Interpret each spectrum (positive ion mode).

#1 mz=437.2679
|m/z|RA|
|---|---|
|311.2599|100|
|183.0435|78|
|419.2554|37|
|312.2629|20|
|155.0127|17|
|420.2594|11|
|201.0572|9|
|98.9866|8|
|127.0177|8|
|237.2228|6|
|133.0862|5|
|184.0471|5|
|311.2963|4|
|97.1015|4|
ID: C21H42O7P+; most likely C21H41O7P as [M+H]+. No structure assigned. Likely class: Glycerophospholipids. Retention 6.5 min.
Candidates for C21H41O7P [M+H]+, with the chance of each: CCCCCCC=CCCCCCCCC(=O)OCC(O)COP(=O)(O)OCC (in silico): 0.19 | none of these: 0.81
Fragment ions: 97.1015: C7H13+ | 98.9866: H4O4P+ | 133.0862: C6H13O3+ | 183.0435: C5H12O5P+ | 237.2228: C16H29O+ | 311.2599: C19H35O3+ | 311.2963: C20H39O2+ | 419.2554: C21H40O6P+ (H2O lost)

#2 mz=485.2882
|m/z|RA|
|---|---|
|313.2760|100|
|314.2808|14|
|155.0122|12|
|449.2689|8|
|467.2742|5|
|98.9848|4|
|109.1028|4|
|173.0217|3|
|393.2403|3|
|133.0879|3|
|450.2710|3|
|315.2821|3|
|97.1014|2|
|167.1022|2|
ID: C22H45O9P, [M+H]+: LPG 16:0 or an isomer (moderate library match). Retention 6.2 min.
Fragment ions: 109.1028: C8H13+ | 155.0122: C3H8O5P+ | 173.0217: C3H10O6P+ | 313.2760: C19H37O3+ | 393.2403: C19H38O6P+ (C3H8O3 lost) | 449.2689: C22H42O7P+ (2 H2O lost)

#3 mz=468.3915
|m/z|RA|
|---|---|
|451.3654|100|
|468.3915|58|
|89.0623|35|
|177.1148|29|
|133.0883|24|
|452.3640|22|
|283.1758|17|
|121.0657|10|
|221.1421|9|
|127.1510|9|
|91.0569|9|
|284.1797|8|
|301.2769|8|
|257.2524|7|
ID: Composition C24H54NO7+; not identified further. Retention 6.4 min.
Fragment ions: 121.0657: C8H9O+ | 221.1421: C10H21O5+ | 257.2524: C16H33O2+ | 283.1758: C12H27O7+ | 451.3654: C24H51O7+ (NH3 lost) | 452.3640: C23H50NO7+ (CH4 lost) | 468.3915: C24H54NO7+ precursor

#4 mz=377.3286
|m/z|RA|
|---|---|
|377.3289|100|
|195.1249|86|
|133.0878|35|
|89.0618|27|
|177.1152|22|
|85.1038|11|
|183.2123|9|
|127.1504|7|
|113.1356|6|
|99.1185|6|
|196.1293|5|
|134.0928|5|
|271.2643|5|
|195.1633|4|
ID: C21H45O5+; most likely C21H44O5 as [M+H]+. No structure assigned. Retention 6.7 min.
Candidates for C21H44O5 [M+H]+, with the chance of each: 2-[2-[2-(2-tridecoxyethoxy)ethoxy]ethoxy]ethanol, CCCCCCCCCCCCCOCCOCCOCCOCCO: 0.43 | 2-[2-[2-[2-(11-methyldodecoxy)ethoxy]ethoxy]ethoxy]ethanol, CC(C)CCCCCCCCCCOCCOCCOCCOCCO: 0.05 | none of these: 0.52
Fragment ions: 99.1185: C7H15+ | 127.1504: C9H19+ | 177.1152: C8H17O4+ | 183.2123: C13H27+ | 195.1249: C8H19O5+ | 271.2643: C17H35O2+ | 377.3289: C21H45O5+ precursor

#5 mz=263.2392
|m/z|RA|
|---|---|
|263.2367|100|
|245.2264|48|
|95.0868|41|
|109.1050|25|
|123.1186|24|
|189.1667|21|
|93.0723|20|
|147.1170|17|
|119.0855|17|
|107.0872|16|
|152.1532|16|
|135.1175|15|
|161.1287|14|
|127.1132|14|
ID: Composition C18H31O+; not identified further. Retention 7.3 min.
Fragment ions: 93.0723: C7H9+ | 95.0868: C7H11+ | 107.0872: C8H11+ | 119.0855: C9H11+ | 123.1186: C9H15+ | 127.1132: C8H15O+ | 135.1175: C10H15+ | 147.1170: C11H15+ | 189.1667: C14H21+ (C4H10O lost) | 245.2264: C18H29+ (H2O lost) | 263.2367: C18H31O+ precursor

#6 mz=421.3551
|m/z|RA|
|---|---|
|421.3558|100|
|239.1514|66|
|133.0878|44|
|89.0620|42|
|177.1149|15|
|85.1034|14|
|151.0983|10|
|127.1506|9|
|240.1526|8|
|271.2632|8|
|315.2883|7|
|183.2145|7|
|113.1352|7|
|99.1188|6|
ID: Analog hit: Laureth-5 | CCCCCCCCCCCCOCCOCCOCCOCCOCCO | [M+H]+ | delta +14.0157 | +CH2. Likely C23H48O6, observed as [M+H]+. Treat the relationship as a lead only. Retention 6.7 min.
Fragment ions: 85.1034: C6H13+ | 99.1188: C7H15+ | 127.1506: C9H19+ | 151.0983: C6H15O4+ | 239.1514: C10H23O6+ | 421.3558: C23H49O6+ precursor

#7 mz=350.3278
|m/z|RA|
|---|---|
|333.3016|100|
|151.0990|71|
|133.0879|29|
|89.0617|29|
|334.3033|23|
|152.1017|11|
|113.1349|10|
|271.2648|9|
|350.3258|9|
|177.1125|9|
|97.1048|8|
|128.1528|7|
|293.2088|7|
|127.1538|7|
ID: C19H44NO4+; most likely C19H40O4 as [M+NH4]+. No structure assigned. Retention 6.9 min.
Candidates for C19H40O4 [M+NH4]+, with the chance of each: 2-[2-(2-tridecoxyethoxy)ethoxy]ethanol, CCCCCCCCCCCCCOCCOCCOCCO: 0.50 | 2-[2-[2-(11-methyldodecoxy)ethoxy]ethoxy]ethanol, CC(C)CCCCCCCCCCOCCOCCOCCO: 0.08 | none of these: 0.42
Fragment ions: 113.1349: C8H17+ | 151.0990: C6H15O4+ | 271.2648: C17H35O2+ (C2H9NO2 lost) | 333.3016: C19H41O4+ (NH3 lost) | 350.3258: C19H44NO4+ precursor

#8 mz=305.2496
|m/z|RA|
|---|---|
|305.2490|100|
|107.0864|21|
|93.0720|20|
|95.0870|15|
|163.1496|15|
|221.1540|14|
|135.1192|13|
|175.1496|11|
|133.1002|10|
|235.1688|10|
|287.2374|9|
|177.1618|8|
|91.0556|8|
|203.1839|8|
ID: Composition C20H33O2+; not identified further. Retention 6.3 min.
Fragment ions: 91.0556: C7H7+ | 93.0720: C7H9+ | 95.0870: C7H11+ | 107.0864: C8H11+ | 135.1192: C10H15+ | 163.1496: C12H19+ | 175.1496: C13H19+ | 221.1540: C14H21O2+ (C6H12 lost) | 235.1688: C15H23O2+ (C5H10 lost) | 287.2374: C20H31O+ (H2O lost) | 305.2490: C20H33O2+ precursor

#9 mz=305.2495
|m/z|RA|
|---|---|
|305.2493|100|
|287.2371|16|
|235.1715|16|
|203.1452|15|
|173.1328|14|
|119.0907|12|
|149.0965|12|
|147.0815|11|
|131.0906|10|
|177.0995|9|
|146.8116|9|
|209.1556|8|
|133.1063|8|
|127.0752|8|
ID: Composition C20H33O2+; not identified further. Retention 7.3 min.
Fragment ions: 127.0752: C7H11O2+ | 147.0815: C10H11O+ | 149.0965: C10H13O+ | 173.1328: C13H17+ | 203.1452: C14H19O+ | 209.1556: C13H21O2+ (C7H12 lost) | 235.1715: C15H23O2+ (C5H10 lost) | 287.2371: C20H31O+ (H2O lost) | 305.2493: C20H33O2+ precursor

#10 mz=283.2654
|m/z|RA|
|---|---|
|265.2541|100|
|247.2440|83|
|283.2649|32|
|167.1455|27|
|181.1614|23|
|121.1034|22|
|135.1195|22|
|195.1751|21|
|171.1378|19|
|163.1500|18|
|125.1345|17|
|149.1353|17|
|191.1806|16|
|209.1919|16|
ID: Composition C18H35O2+; not identified further. Retention 7.7 min.
Fragment ions: 121.1034: C9H13+ | 125.1345: C9H17+ | 135.1195: C10H15+ | 149.1353: C11H17+ | 167.1455: C11H19O+ | 171.1378: C10H19O2+ | 181.1614: C12H21O+ | 195.1751: C13H23O+ (C5H12O lost) | 209.1919: C14H25O+ (C4H10O lost) | 247.2440: C18H31+ (2 H2O lost) | 265.2541: C18H33O+ (H2O lost) | 283.2649: C18H35O2+ precursor

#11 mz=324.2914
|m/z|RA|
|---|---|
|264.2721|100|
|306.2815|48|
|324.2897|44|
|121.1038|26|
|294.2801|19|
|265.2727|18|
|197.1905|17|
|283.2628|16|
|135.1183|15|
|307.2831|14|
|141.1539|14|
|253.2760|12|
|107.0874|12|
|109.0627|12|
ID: Composition C20H38NO2+; not identified further. Retention 6.5 min.
Fragment ions: 107.0874: C8H11+ | 121.1038: C9H13+ | 135.1183: C10H15+ | 197.1905: C13H25O+ | 264.2721: C18H34N+ (C2H4O2 lost) | 283.2628: C18H35O2+ (C2H3N lost) | 294.2801: C19H36NO+ (CH2O lost) | 306.2815: C20H36NO+ (H2O lost) | 324.2897: C20H38NO2+ precursor

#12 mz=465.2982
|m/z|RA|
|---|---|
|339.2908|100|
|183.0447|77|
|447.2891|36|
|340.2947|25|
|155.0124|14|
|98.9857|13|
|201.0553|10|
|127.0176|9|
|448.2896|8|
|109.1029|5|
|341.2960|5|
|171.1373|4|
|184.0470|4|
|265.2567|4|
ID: C23H46O7P+; most likely C23H45O7P as [M+H]+. No structure assigned. Retention 7.4 min.
Candidates for C23H45O7P [M+H]+, with the chance of each: CCCCCCCCC=CCCCCCCCC(=O)OCC(O)COP(=O)(O)OCC: 0.48 | CCCCCCCCC=CCCCCCCCC(=O)OCC(O)COP(=O)(OC)OC: 0.19 | none of these: 0.33
Fragment ions: 98.9857: H4O4P+ | 109.1029: C8H13+ | 339.2908: C21H39O3+ | 447.2891: C23H44O6P+ (H2O lost)

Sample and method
Organism or sample type: Homo sapiens
MS platform: maXis
Preparation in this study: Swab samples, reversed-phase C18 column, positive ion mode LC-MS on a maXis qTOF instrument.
Method: C18 column, positive mode, maXis
Material: swab, mouth
Study: Surferbiome Morocco
